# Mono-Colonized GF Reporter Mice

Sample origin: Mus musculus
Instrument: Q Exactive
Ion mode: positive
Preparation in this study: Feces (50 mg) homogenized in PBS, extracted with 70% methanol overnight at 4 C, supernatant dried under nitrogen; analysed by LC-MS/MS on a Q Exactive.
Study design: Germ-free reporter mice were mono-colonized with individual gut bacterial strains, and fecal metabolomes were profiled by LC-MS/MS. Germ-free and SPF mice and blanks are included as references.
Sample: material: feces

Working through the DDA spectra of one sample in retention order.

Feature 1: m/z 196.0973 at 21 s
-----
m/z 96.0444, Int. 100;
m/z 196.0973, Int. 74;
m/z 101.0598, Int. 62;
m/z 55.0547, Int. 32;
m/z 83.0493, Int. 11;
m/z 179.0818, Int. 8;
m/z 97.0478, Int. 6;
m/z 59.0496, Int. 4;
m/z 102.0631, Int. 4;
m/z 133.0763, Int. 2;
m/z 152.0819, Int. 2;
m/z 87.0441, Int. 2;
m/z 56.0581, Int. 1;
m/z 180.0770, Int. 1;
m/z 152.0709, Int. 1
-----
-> Composition C10H14NO3+; not identified further. Confidence 0.99.
Chance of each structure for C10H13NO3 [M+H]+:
  5-(4-oxo-1-pyridinyl)pentanoic acid, O=C(O)CCCCn1ccc(=O)cc1 0.14
  O=C([O-])CCCC[n+]1cccc(O)c1 (in silico) 0.03
  not listed 0.83
Annotated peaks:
  55.0547: C4H7+ (loss of C6H7NO3)
  59.0496: C3H7O+ (loss of C7H7NO2)
  83.0493: C5H7O+ (loss of C5H7NO2)
  96.0444: C5H6NO+ (loss of C5H8O2)
  101.0598: C5H9O2+ (loss of C5H5NO)
  196.0973: C10H14NO3+ (precursor)

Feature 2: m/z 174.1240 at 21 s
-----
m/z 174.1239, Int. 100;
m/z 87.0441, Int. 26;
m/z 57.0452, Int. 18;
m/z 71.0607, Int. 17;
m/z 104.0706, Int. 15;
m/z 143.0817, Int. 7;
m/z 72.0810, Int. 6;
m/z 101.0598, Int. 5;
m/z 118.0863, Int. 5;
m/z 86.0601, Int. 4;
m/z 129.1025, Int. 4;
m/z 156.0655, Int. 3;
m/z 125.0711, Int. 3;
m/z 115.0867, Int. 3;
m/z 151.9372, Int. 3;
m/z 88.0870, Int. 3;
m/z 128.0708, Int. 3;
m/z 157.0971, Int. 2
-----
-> Likely formula C7H15N3O2 ([M+H]+, ion C7H16N3O2+). Class: Carboxylic acids and derivatives. Confidence 0.92.
Chance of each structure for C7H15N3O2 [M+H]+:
  CN=C(NC)NCCCC(=O)O (in silico) 0.22
  not listed 0.78
Annotated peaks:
  57.0452: C2H5N2+ (loss of C5H11NO2)
  71.0607: C3H7N2+ (loss of C4H9NO2)
  72.0810: C4H10N+ (loss of C3H6N2O2)
  86.0601: C4H8NO+ (loss of C3H8N2O)
  87.0441: C4H7O2+ (loss of C3H9N3)
  88.0870: C3H10N3+ (loss of C4H6O2)
  101.0598: C5H9O2+ (loss of C2H7N3)
  104.0706: C4H10NO2+ (loss of C3H6N2)
  115.0867: C5H11N2O+ (loss of C2H5NO)
  118.0863: C5H12NO2+ (loss of C2H4N2)
  125.0711: C6H9N2O+ (loss of CH7NO)
  128.0708: C6H10NO2+ (loss of CH6N2)
  129.1025: C6H13N2O+ (loss of CH3NO)
  143.0817: C6H11N2O2+ (loss of CH5N)
  157.0971: C7H13N2O2+ (loss of NH3)
  174.1239: C7H16N3O2+ (precursor)

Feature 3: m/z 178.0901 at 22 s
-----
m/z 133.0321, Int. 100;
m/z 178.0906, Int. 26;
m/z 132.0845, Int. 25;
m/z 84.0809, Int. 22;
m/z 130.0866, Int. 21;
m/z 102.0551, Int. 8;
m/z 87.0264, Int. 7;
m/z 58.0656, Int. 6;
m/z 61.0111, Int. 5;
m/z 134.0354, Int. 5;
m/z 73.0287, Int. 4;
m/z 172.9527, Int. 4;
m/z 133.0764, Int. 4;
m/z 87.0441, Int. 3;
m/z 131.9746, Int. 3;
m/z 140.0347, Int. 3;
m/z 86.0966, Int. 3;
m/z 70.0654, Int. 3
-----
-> Likely formula C7H15NO2S ([M+H]+, ion C7H16NO2S+). Class: Carboxylic acids and derivatives. Confidence 0.97.
Chance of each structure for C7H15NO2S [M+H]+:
  2-(dimethylamino)-4-methylsulfanylbutanoic acid, CSCCC(C(=O)O)N(C)C 0.35
  2-(ethylamino)-4-methylsulfanylbutanoic acid, CCNC(CCSC)C(=O)O 0.06
  not listed 0.59
Annotated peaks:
  58.0656: C3H8N+ (loss of C4H8O2S)
  61.0111: C2H5S+ (loss of C5H11NO2)
  84.0809: C5H10N+ (loss of C2H6O2S)
  87.0264: C4H7S+ (loss of C3H9NO2)
  102.0551: C4H8NO2+ (loss of C3H8S)
  130.0866: C6H12NO2+ (loss of CH4S)
  132.0845: C6H14NS+ (loss of CH2O2)
  133.0321: C5H9O2S+ (loss of C2H7N)
  178.0906: C7H16NO2S+ (precursor)

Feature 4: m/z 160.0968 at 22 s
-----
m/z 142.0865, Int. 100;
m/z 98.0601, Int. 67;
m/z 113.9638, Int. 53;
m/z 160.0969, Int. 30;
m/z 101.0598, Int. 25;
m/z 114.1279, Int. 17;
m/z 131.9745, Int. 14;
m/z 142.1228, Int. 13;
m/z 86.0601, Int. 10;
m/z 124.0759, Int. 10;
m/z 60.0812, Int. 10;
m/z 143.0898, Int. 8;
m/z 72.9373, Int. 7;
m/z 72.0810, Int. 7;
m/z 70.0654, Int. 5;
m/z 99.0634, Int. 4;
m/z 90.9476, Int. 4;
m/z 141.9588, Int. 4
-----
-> Likely formula C7H13NO3 ([M+H]+, ion C7H14NO3+). Confidence 0.93.
Chance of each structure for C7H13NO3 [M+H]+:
  1-(2,3-dihydroxypropyl)pyrrolidin-2-one, O=C1CCCN1CC(O)CO (in silico) 0.12
  not listed 0.88
Annotated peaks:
  60.0812: C3H10N+ (loss of C4H4O3)
  70.0654: C4H8N+ (loss of C3H6O3)
  72.0810: C4H10N+ (loss of C3H4O3)
  86.0601: C4H8NO+ (loss of C3H6O2)
  98.0601: C5H8NO+ (loss of C2H6O2)
  101.0598: C5H9O2+ (loss of C2H5NO)
  124.0759: C7H10NO+ (loss of 2 H2O)
  142.0865: C7H12NO2+ (loss of H2O)
  160.0969: C7H14NO3+ (precursor)

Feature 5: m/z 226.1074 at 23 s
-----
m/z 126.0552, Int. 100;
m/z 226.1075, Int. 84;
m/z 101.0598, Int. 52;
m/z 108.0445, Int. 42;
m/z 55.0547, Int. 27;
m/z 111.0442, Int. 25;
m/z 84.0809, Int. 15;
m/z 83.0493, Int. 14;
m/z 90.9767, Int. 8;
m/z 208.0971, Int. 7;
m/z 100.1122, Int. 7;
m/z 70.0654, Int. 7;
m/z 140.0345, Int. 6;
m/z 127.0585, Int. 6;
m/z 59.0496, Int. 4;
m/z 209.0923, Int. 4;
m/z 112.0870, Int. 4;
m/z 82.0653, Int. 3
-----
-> Likely formula C11H15NO4 ([M+H]+, ion C11H16NO4+). Confidence 0.84.
Annotated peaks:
  55.0547: C4H7+ (loss of C7H9NO4)
  59.0496: C3H7O+ (loss of C8H9NO3)
  70.0654: C4H8N+ (loss of C7H8O4)
  83.0493: C5H7O+ (loss of C6H9NO3)
  84.0809: C5H10N+ (loss of C6H6O4)
  101.0598: C5H9O2+ (loss of C6H7NO2)
  108.0445: C6H6NO+ (loss of C5H10O3)
  111.0442: C6H7O2+ (loss of C5H9NO2)
  126.0552: C6H8NO2+ (loss of C5H8O2)
  140.0345: C6H6NO3+ (loss of C5H10O)
  208.0971: C11H14NO3+ (loss of H2O)
  226.1075: C11H16NO4+ (precursor)

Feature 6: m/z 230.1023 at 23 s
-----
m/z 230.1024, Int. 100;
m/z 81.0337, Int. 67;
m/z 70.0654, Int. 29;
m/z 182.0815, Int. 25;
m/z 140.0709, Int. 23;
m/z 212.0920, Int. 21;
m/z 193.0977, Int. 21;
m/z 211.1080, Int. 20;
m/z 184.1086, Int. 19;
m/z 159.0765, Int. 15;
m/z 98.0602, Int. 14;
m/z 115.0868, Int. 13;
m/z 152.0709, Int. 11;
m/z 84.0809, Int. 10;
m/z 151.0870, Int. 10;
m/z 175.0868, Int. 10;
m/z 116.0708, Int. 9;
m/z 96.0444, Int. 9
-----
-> Composition C10H16NO5+; not identified further. Confidence 0.99.
Annotated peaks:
  70.0654: C4H8N+ (loss of C6H8O5)
  81.0337: C5H5O+ (loss of C5H11NO4)
  84.0809: C5H10N+ (loss of C5H6O5)
  96.0444: C5H6NO+ (loss of C5H10O4)
  98.0602: C5H8NO+ (loss of C5H8O4)
  116.0708: C5H10NO2+ (loss of C5H6O3)
  140.0709: C7H10NO2+ (loss of C3H6O3)
  152.0709: C8H10NO2+ (loss of C2H6O3)
  182.0815: C9H12NO3+ (loss of CH4O2)
  212.0920: C10H14NO4+ (loss of H2O)
  230.1024: C10H16NO5+ (precursor)

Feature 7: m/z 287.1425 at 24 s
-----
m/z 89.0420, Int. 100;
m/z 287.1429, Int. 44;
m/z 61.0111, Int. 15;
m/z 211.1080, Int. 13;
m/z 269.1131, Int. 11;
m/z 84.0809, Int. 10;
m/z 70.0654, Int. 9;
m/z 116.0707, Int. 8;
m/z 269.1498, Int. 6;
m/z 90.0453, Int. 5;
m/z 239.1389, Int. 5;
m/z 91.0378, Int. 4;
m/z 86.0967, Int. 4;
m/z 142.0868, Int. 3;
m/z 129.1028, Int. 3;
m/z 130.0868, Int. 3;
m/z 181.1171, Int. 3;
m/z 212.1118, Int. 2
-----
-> Ion formula probably C13H23N2O3S+. Confidence 0.66.
Annotated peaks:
  61.0111: C2H5S+
  70.0654: C4H8N+
  84.0809: C5H10N+
  89.0420: C4H9S+ (loss of C9H14N2O3)
  116.0707: C5H10NO2+ (loss of C8H13NOS)
  211.1080: C10H15N2O3+ (loss of C3H8S)
  239.1389: C12H19N2O3+ (loss of CH4S)
  287.1429: C13H23N2O3S+ (precursor)

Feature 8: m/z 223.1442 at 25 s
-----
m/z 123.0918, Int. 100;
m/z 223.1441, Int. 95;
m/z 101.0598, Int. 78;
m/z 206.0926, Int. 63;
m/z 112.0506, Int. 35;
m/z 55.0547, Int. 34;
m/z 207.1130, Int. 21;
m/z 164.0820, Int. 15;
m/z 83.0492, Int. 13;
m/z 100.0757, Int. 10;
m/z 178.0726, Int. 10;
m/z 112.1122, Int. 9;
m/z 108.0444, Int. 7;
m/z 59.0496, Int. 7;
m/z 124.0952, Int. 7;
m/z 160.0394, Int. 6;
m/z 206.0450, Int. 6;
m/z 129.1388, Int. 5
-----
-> Composition C12H19N2O2+; not identified further. Confidence 0.96.
Annotated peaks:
  55.0547: C4H7+ (loss of C8H12N2O2)
  59.0496: C3H7O+ (loss of C9H12N2O)
  83.0492: C5H7O+ (loss of C7H12N2O)
  100.0757: C5H10NO+ (loss of C7H9NO)
  101.0598: C5H9O2+ (loss of C7H10N2)
  108.0444: C6H6NO+ (loss of C6H13NO)
  112.1122: C7H14N+ (loss of C5H5NO2)
  123.0918: C7H11N2+ (loss of C5H8O2)
  207.1130: C11H15N2O2+ (loss of CH4)
  223.1441: C12H19N2O2+ (precursor)

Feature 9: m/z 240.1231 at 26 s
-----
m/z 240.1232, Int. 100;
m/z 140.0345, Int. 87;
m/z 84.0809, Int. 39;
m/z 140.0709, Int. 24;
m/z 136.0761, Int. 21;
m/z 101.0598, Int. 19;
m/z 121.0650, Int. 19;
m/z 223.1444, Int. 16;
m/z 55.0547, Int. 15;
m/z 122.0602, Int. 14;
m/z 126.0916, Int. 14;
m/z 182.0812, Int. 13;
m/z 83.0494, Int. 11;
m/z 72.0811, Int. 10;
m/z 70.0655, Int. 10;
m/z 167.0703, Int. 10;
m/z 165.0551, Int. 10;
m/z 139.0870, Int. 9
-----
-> Composition C12H18NO4+; not identified further. Confidence 0.98.
Chance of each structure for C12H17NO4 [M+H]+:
  O=C(O)C1(NCc2ccc(CO)o2)CCCC1 0.13
  not listed 0.87
Annotated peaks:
  55.0547: C4H7+ (loss of C8H11NO4)
  70.0655: C4H8N+ (loss of C8H10O4)
  72.0811: C4H10N+ (loss of C8H8O4)
  83.0494: C5H7O+ (loss of C7H11NO3)
  84.0809: C5H10N+ (loss of C7H8O4)
  101.0598: C5H9O2+ (loss of C7H9NO2)
  121.0650: C8H9O+ (loss of C4H9NO3)
  122.0602: C7H8NO+ (loss of C5H10O3)
  126.0916: C7H12NO+ (loss of C5H6O3)
  136.0761: C8H10NO+ (loss of C4H8O3)
  140.0345: C6H6NO3+ (loss of C6H12O)
  140.0709: C7H10NO2+ (loss of C5H8O2)
  165.0551: C9H9O3+ (loss of C3H9NO)
  167.0703: C9H11O3+ (loss of C3H7NO)
  182.0812: C9H12NO3+ (loss of C3H6O)
  240.1232: C12H18NO4+ (precursor)

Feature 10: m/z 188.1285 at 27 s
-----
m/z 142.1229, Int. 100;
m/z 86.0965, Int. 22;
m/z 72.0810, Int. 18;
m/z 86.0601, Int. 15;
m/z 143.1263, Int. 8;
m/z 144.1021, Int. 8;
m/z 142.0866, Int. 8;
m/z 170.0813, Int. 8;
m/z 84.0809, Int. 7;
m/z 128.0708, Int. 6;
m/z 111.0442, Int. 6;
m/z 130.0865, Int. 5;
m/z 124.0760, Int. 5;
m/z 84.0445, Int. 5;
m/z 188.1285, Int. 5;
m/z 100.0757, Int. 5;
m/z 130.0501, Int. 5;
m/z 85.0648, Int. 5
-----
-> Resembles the [M+H]+ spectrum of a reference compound (CCC=CC(=O)NC(C(=O)O)C(C)C, m/z 200.1281); the precursor differs by -C. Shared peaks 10, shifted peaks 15. So [M+H]+ of C9H17NO3. Treat the relationship as a lead only.
Annotated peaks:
  72.0810: C4H10N+ (loss of C5H8O3)
  84.0445: C4H6NO+ (loss of C5H12O2)
  84.0809: C5H10N+ (loss of C4H8O3)
  86.0601: C4H8NO+ (loss of C5H10O2)
  86.0965: C5H12N+ (loss of C4H6O3)
  100.0757: C5H10NO+ (loss of C4H8O2)
  124.0760: C7H10NO+ (loss of C2H8O2)
  128.0708: C6H10NO2+ (loss of C3H8O)
  142.0866: C7H12NO2+ (loss of C2H6O)
  142.1229: C8H16NO+ (loss of CH2O2)
  144.1021: C7H14NO2+ (loss of C2H4O)
  188.1285: C9H18NO3+ (precursor)

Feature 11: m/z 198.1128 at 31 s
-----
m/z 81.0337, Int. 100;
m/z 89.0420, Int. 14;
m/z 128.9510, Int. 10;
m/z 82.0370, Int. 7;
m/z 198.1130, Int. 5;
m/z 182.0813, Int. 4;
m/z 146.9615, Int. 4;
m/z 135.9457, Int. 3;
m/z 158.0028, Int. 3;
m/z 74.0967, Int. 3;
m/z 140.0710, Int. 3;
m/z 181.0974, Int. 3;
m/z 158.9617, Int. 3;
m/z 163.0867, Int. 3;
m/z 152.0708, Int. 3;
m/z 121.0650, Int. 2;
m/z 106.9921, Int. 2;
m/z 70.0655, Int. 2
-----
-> Composition C10H16NO3+; not identified further. Confidence 0.94.
Annotated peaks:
  81.0337: C5H5O+ (loss of C5H11NO2)
  198.1130: C10H16NO3+ (precursor)

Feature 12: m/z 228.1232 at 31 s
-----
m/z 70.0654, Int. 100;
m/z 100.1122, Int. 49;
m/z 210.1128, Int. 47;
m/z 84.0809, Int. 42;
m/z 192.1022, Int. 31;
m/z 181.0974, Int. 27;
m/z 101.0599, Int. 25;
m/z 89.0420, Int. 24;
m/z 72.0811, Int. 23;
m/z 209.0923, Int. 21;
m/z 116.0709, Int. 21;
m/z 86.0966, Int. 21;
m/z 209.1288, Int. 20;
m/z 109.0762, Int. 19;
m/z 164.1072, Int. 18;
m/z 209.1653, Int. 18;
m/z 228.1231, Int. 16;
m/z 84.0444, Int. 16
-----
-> Composition C11H18NO4+; not identified further. Confidence 0.99.
Annotated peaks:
  70.0654: C4H8N+ (loss of C7H10O4)
  72.0811: C4H10N+ (loss of C7H8O4)
  84.0444: C4H6NO+ (loss of C7H12O3)
  84.0809: C5H10N+ (loss of C6H8O4)
  86.0966: C5H12N+ (loss of C6H6O4)
  100.1122: C6H14N+ (loss of C5H4O4)
  101.0599: C5H9O2+ (loss of C6H9NO2)
  116.0709: C5H10NO2+ (loss of C6H8O2)
  164.1072: C10H14NO+ (loss of CH2O2 + H2O)
  192.1022: C11H14NO2+ (loss of 2 H2O)
  210.1128: C11H16NO3+ (loss of H2O)
  228.1231: C11H18NO4+ (precursor)

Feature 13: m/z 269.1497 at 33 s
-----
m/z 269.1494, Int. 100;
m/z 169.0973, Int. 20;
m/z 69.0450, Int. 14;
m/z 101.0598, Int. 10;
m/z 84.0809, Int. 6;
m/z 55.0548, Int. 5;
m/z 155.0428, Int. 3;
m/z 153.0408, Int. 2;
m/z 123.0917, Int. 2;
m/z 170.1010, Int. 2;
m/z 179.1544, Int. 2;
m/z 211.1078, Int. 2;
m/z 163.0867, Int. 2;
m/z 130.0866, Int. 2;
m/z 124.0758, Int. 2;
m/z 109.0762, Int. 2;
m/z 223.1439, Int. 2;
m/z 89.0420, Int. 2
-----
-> Ion formula probably C13H21N2O4+. Another ion of the same compound would help confirm this. Confidence 0.80.
Annotated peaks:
  55.0548: C4H7+
  69.0450: C3H5N2+
  84.0809: C5H10N+ (loss of C8H11NO4)
  101.0598: C5H9O2+ (loss of C8H12N2O2)
  109.0762: C6H9N2+ (loss of C7H12O4)
  123.0917: C7H11N2+ (loss of C6H10O4)
  124.0758: C7H10NO+ (loss of C6H11NO3)
  130.0866: C6H12NO2+ (loss of C7H9NO2)
  163.0867: C9H11N2O+ (loss of C4H10O3)
  169.0973: C8H13N2O2+ (loss of C5H8O2)
  179.1544: C11H19N2+ (loss of C2H2O4)
  211.1078: C10H15N2O3+ (loss of C3H6O)
  223.1439: C12H19N2O2+ (loss of CH2O2)
  269.1494: C13H21N2O4+ (precursor)

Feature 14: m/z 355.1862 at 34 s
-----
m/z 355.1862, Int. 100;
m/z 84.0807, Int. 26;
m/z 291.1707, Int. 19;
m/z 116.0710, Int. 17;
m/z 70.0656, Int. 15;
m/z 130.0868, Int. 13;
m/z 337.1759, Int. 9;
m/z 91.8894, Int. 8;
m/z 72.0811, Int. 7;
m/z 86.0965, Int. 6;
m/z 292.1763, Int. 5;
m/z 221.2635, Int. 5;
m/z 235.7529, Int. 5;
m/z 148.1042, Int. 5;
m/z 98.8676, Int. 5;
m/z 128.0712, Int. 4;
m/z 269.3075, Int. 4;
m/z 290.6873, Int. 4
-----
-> Ion C17H27N2O6+; neutral C17H26N2O6, RDBE 6; structure open.
Annotated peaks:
  70.0656: C4H8N+
  72.0811: C4H10N+
  84.0807: C5H10N+
  86.0965: C5H12N+
  116.0710: C5H10NO2+
  128.0712: C6H10NO2+
  130.0868: C6H12NO2+
  291.1707: C16H23N2O3+ (loss of CH2O2 + H2O)
  337.1759: C17H25N2O5+ (loss of H2O)
  355.1862: C17H27N2O6+ (precursor)

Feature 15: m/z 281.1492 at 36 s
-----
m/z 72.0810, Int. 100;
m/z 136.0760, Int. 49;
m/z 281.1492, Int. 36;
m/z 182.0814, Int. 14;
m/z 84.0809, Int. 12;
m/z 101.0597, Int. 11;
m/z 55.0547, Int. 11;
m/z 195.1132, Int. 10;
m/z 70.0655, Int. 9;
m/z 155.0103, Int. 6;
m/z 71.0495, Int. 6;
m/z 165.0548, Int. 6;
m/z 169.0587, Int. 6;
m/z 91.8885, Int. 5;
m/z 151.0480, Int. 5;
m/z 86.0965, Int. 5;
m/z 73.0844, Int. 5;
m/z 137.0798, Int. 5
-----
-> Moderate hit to Val-Tyr, CC(C)C(N)C(=O)NC(Cc1ccc(O)cc1)C(=O)O; C14H20N2O4 as [M+H]+. The formula is firmer than the structure.
Annotated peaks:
  55.0547: C4H7+
  72.0810: C4H10N+
  136.0760: C8H10NO+ (loss of C6H11NO3)
  165.0548: C9H9O3+ (loss of C5H12N2O)
  182.0814: C9H12NO3+ (loss of C5H9NO)
  281.1492: C14H21N2O4+ (precursor)

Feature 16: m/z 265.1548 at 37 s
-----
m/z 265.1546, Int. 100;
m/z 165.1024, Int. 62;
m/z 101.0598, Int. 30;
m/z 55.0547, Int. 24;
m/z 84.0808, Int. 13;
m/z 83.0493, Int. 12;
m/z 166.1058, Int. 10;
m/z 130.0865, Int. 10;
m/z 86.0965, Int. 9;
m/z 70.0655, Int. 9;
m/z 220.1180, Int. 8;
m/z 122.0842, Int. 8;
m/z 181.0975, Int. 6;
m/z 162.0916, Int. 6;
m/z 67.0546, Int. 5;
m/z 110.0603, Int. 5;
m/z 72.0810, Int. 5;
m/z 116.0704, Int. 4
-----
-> Composition C14H21N2O3+; not identified further. Confidence 0.99.
Annotated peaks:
  55.0547: C4H7+
  67.0546: C5H7+ (loss of C9H14N2O3)
  70.0655: C4H8N+ (loss of C10H13NO3)
  72.0810: C4H10N+ (loss of C10H11NO3)
  83.0493: C5H7O+ (loss of C9H14N2O2)
  84.0808: C5H10N+ (loss of C9H11NO3)
  86.0965: C5H12N+ (loss of C9H9NO3)
  101.0598: C5H9O2+ (loss of C9H12N2O)
  110.0603: C6H8NO+ (loss of C8H13NO2)
  116.0704: C5H10NO2+ (loss of C9H11NO)
  122.0842: C7H10N2+•
  130.0865: C6H12NO2+ (loss of C8H9NO)
  162.0916: C10H12NO+ (loss of C4H9NO2)
  165.1024: C9H13N2O+ (loss of C5H8O2)
  181.0975: C9H13N2O2+ (loss of C5H8O)
  265.1546: C14H21N2O3+ (precursor)

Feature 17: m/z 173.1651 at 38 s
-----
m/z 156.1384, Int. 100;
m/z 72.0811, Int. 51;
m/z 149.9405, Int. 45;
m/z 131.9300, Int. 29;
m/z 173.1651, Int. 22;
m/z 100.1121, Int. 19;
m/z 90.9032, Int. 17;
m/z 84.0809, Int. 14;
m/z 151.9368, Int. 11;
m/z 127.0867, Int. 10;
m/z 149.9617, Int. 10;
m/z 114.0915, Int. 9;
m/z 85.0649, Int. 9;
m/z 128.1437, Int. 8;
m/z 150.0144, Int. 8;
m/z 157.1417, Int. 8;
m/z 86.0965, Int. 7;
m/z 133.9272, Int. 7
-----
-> Likely formula C9H20N2O ([M+H]+, ion C9H21N2O+). Confidence 0.94.
Annotated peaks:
  72.0811: C4H10N+ (loss of C5H11NO)
  84.0809: C5H10N+ (loss of C4H11NO)
  85.0649: C5H9O+ (loss of C4H12N2)
  86.0965: C5H12N+ (loss of C4H9NO)
  100.1121: C6H14N+ (loss of C3H7NO)
  114.0915: C6H12NO+ (loss of C3H9N)
  128.1437: C8H18N+ (loss of CH3NO)
  156.1384: C9H18NO+ (loss of NH3)
  173.1651: C9H21N2O+ (precursor)

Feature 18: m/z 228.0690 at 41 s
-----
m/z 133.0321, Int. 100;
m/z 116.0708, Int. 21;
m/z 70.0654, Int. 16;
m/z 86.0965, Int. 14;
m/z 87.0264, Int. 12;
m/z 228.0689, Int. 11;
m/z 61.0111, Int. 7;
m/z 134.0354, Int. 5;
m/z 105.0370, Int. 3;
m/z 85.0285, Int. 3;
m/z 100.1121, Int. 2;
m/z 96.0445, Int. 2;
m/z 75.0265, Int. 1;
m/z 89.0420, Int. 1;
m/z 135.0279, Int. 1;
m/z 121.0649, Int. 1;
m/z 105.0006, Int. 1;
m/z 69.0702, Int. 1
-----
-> Ion formula probably C10H14NO3S+. Confidence 0.70.
Chance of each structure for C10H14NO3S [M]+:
  CSCCC(C(=O)O)[n+]1cccc(O)c1 (in silico) 0.17
  not listed 0.83
Annotated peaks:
  61.0111: C2H5S+ (loss of C8H9NO3)
  70.0654: C4H8N+ (loss of C6H6O3S)
  87.0264: C4H7S+ (loss of C6H7NO3)
  116.0708: C5H10NO2+ (loss of C5H4OS)
  133.0321: C5H9O2S+ (loss of C5H5NO)
  228.0689: C10H14NO3S+ (precursor)

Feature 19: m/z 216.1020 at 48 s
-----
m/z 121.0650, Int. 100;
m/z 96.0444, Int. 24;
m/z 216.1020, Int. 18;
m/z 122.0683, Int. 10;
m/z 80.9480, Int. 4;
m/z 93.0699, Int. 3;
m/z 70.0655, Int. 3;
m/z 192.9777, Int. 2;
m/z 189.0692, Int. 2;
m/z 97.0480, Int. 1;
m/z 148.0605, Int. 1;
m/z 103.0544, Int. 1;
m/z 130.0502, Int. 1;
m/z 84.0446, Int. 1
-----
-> Likely formula C13H13NO2 ([M+H]+, ion C13H14NO2+). Confidence 0.80.
Annotated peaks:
  96.0444: C5H6NO+ (loss of C8H8O)
  121.0650: C8H9O+ (loss of C5H5NO)
  216.1020: C13H14NO2+ (precursor)

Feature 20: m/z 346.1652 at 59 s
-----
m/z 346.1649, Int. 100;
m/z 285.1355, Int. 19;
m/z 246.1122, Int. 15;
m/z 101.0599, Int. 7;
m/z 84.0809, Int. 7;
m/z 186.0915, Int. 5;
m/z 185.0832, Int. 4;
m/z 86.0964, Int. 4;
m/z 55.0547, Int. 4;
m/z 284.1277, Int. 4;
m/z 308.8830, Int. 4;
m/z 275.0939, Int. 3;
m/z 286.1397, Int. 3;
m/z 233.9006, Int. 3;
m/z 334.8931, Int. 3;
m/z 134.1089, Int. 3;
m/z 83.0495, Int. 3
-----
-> Precursor ion composition C19H24NO5+; no structure assigned.
Annotated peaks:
  55.0547: C4H7+
  83.0495: C5H7O+
  84.0809: C5H10N+
  86.0964: C5H12N+
  101.0599: C5H9O2+
  134.1089: C10H14+•
  185.0832: C12H11NO+•
  186.0915: C12H12NO+ (loss of C7H12O4)
  246.1122: C14H16NO3+ (loss of C5H8O2)
  284.1277: C17H18NO3+ (loss of C2H6O2)
  285.1355: C17H19NO3+•
  346.1649: C19H24NO5+ (precursor)

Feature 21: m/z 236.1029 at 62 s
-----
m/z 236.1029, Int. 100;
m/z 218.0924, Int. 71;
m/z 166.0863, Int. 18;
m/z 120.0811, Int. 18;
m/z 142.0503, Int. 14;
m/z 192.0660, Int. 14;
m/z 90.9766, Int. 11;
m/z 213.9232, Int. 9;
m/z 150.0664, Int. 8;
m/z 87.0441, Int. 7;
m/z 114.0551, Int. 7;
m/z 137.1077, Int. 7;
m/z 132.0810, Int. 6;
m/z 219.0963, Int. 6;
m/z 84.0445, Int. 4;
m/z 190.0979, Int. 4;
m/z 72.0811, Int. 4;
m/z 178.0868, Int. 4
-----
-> Likely formula C11H13N3O3 ([M+H]+, ion C11H14N3O3+). Class: Carboxylic acids and derivatives. Confidence 0.94.
Chance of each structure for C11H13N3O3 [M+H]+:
  4-[(2-oxo-1,3-dihydrobenzimidazol-5-yl)amino]butanoic acid, O=C(O)CCCNc1ccc2[nH]c(=O)[nH]c2c1 0.49
  not listed 0.51
Annotated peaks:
  72.0811: C4H10N+ (loss of C7H4N2O3)
  84.0445: C4H6NO+ (loss of C7H8N2O2)
  87.0441: C4H7O2+ (loss of C7H7N3O)
  114.0551: C5H8NO2+ (loss of C6H6N2O)
  120.0811: C8H10N+ (loss of C3H4N2O3)
  132.0810: C9H10N+ (loss of C2H4N2O3)
  137.1077: C8H13N2+ (loss of C3HNO3)
  142.0503: C6H8NO3+ (loss of C5H6N2)
  150.0664: C7H8N3O+ (loss of C4H6O2)
  166.0863: C9H12NO2+ (loss of C2H2N2O)
  178.0868: C10H12NO2+ (loss of CH2N2O)
  190.0979: C10H12N3O+ (loss of CH2O2)
  192.0660: C10H10NO3+ (loss of CH4N2)
  218.0924: C11H12N3O2+ (loss of H2O)
  236.1029: C11H14N3O3+ (precursor)

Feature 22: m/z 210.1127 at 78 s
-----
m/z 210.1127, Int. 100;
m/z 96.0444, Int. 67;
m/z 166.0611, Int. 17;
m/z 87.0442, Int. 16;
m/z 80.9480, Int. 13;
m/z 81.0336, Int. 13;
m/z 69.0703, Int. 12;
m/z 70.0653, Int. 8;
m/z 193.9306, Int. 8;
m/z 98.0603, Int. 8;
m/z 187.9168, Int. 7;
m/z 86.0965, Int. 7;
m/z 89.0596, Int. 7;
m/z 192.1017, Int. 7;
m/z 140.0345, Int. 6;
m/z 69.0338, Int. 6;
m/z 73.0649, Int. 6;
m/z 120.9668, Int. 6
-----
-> Composition C11H16NO3+; not identified further. Confidence 0.92.
Annotated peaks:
  69.0338: C4H5O+ (loss of C7H11NO2)
  69.0703: C5H9+ (loss of C6H7NO3)
  70.0653: C4H8N+ (loss of C7H8O3)
  73.0649: C4H9O+ (loss of C7H7NO2)
  81.0336: C5H5O+ (loss of C6H11NO2)
  86.0965: C5H12N+ (loss of C6H4O3)
  87.0442: C4H7O2+ (loss of C7H9NO)
  96.0444: C5H6NO+ (loss of C6H10O2)
  98.0603: C5H8NO+ (loss of C6H8O2)
  140.0345: C6H6NO3+ (loss of C5H10)
  192.1017: C11H14NO2+ (loss of H2O)
  210.1127: C11H16NO3+ (precursor)

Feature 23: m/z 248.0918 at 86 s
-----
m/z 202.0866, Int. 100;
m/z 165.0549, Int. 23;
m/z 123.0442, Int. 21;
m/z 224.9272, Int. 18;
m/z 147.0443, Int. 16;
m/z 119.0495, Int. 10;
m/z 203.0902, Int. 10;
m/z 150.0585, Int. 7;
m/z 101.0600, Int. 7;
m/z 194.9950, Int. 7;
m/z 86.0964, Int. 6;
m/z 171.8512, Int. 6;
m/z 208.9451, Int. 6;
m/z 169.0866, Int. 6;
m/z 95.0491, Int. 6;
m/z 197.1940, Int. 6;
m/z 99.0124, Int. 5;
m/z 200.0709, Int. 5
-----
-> Likely formula C13H13NO4 ([M+H]+, ion C13H14NO4+). Confidence 0.94.
Chance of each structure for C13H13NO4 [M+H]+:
  2-(but-2-ynoylamino)-3-(4-hydroxyphenyl)propanoic acid, CC#CC(=O)NC(Cc1ccc(O)cc1)C(=O)O 0.40
  not listed 0.60
Annotated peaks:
  95.0491: C6H7O+ (loss of C7H7NO3)
  101.0600: C5H9O2+ (loss of C8H5NO2)
  119.0495: C8H7O+ (loss of C5H7NO3)
  123.0442: C7H7O2+ (loss of C6H7NO2)
  147.0443: C9H7O2+ (loss of C4H7NO2)
  165.0549: C9H9O3+ (loss of C4H5NO)
  200.0709: C12H10NO2+ (loss of CH4O2)
  202.0866: C12H12NO2+ (loss of CH2O2)

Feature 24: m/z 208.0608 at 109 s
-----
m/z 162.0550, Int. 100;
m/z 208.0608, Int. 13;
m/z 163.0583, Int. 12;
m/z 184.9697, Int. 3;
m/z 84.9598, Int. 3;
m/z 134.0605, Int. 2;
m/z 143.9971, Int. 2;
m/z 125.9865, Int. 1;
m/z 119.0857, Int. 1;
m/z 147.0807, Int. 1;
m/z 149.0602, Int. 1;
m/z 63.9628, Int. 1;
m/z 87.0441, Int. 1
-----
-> Likely formula C10H9NO4 ([M+H]+, ion C10H10NO4+). Confidence 0.92.
Annotated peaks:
  162.0550: C9H8NO2+ (loss of CH2O2)
  208.0608: C10H10NO4+ (precursor)

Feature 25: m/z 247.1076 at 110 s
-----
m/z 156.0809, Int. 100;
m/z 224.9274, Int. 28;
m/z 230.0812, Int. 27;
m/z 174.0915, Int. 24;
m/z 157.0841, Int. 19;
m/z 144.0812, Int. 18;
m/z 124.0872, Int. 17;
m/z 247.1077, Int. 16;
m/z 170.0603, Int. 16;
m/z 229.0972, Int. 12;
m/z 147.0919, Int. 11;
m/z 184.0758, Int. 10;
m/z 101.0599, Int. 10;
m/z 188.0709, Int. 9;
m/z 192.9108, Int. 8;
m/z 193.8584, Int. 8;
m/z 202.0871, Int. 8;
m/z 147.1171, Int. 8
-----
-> Likely formula C13H14N2O3 ([M+H]+, ion C13H15N2O3+). Confidence 0.88.
Chance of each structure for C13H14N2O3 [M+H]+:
  O=C(O)C1Cc2c([nH]c3ccccc23)C(CO)N1 0.28
  N-Acetyltryptophan, CC(=O)NC(Cc1c[nH]c2ccccc12)C(=O)O 0.04
  not listed 0.68
Annotated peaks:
  101.0599: C5H9O2+ (loss of C8H6N2O)
  144.0812: C10H10N+ (loss of C3H5NO3)
  147.0919: C9H11N2+ (loss of C4H4O3)
  147.1171: C11H15+ (loss of C2N2O3)
  156.0809: C11H10N+ (loss of C2H5NO3)
  170.0603: C11H8NO+ (loss of C2H7NO2)
  174.0915: C11H12NO+ (loss of C2H3NO2)
  184.0758: C12H10NO+ (loss of CH5NO2)
  188.0709: C11H10NO2+ (loss of C2H5NO)
  202.0871: C12H12NO2+ (loss of CH3NO)
  229.0972: C13H13N2O2+ (loss of H2O)
  230.0812: C13H12NO3+ (loss of NH3)
  247.1077: C13H15N2O3+ (precursor)

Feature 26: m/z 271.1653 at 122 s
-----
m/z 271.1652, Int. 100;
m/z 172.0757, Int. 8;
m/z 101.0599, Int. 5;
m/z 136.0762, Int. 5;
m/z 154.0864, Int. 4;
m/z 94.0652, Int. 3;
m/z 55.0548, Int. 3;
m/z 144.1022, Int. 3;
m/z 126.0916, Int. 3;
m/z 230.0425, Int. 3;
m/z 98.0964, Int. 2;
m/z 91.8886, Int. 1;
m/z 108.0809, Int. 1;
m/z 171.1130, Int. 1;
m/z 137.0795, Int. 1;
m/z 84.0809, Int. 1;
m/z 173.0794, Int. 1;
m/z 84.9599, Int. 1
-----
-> Composition C13H23N2O4+; not identified further. Another ion of the same compound would help confirm this. Confidence 0.94.
Annotated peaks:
  55.0548: C4H7+
  84.0809: C5H10N+ (loss of C8H13NO4)
  94.0652: C6H8N+ (loss of C7H15NO4)
  98.0964: C6H12N+ (loss of C7H11NO4)
  101.0599: C5H9O2+ (loss of C8H14N2O2)
  108.0809: C7H10N+ (loss of C6H13NO4)
  126.0916: C7H12NO+ (loss of C6H11NO3)
  136.0762: C8H10NO+ (loss of C5H13NO3)
  144.1022: C7H14NO2+ (loss of C6H9NO2)
  154.0864: C8H12NO2+ (loss of C5H11NO2)
  171.1130: C8H15N2O2+ (loss of C5H8O2)
  172.0757: C11H10NO+ (loss of C2H13NO3)
  271.1652: C13H23N2O4+ (precursor)

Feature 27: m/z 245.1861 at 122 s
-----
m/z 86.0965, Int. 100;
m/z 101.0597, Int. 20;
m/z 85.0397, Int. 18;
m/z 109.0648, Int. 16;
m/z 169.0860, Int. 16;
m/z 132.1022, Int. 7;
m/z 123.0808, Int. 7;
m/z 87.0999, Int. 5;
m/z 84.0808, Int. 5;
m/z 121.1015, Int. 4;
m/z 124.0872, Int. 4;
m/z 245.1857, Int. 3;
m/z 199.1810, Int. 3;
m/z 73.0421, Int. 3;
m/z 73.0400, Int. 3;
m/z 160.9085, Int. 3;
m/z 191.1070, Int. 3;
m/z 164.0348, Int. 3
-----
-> Level 3: C12H24N2O3 | [M+H]+ | Leucylleucine or isomer | CC(C)CC(N)C(=O)NC(CC(C)C)C(=O)O The spectrum does not separate it from H-Leu-Ile-OH (CCC(C)C(NC(=O)C(N)CC(C)C)C(=O)O). Belongs to Organic acids and derivatives > Carboxylic acids and derivatives.
Annotated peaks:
  84.0808: C5H10N+ (loss of C7H15NO3)
  85.0397: C3H5N2O+ (loss of C9H20O2)
  86.0965: C5H12N+ (loss of C7H13NO3)
  132.1022: C6H14NO2+ (loss of C6H11NO)
  199.1810: C11H23N2O+ (loss of CH2O2)
  245.1857: C12H25N2O3+ (precursor)

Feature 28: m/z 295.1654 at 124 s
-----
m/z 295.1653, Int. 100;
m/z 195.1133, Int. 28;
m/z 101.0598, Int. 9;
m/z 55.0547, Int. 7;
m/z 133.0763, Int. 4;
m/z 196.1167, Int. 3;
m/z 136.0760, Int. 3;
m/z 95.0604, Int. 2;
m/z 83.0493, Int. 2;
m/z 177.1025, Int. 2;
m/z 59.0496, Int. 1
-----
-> Composition C15H23N2O4+; not identified further. Confidence 1.00.
Annotated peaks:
  55.0547: C4H7+
  83.0493: C5H7O+
  95.0604: C5H7N2+
  101.0598: C5H9O2+ (loss of C10H14N2O2)
  133.0763: C8H9N2+ (loss of C7H14O4)
  136.0760: C8H10NO+ (loss of C7H13NO3)
  177.1025: C10H13N2O+ (loss of C5H10O3)
  195.1133: C10H15N2O2+ (loss of C5H8O2)
  295.1653: C15H23N2O4+ (precursor)

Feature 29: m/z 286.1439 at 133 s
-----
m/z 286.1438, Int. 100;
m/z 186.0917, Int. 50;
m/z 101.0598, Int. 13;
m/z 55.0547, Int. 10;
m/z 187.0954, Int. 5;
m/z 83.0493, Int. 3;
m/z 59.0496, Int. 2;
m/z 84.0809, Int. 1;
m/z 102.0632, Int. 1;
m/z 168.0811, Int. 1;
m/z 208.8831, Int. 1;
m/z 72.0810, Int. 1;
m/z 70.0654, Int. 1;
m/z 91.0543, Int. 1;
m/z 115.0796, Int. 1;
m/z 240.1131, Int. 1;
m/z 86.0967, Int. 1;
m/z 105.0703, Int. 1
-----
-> Composition C17H20NO3+; not identified further. Confidence 1.00.
Annotated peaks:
  55.0547: C4H7+
  83.0493: C5H7O+
  101.0598: C5H9O2+ (loss of C12H11NO)
  186.0917: C12H12NO+ (loss of C5H8O2)
  286.1438: C17H20NO3+ (precursor)
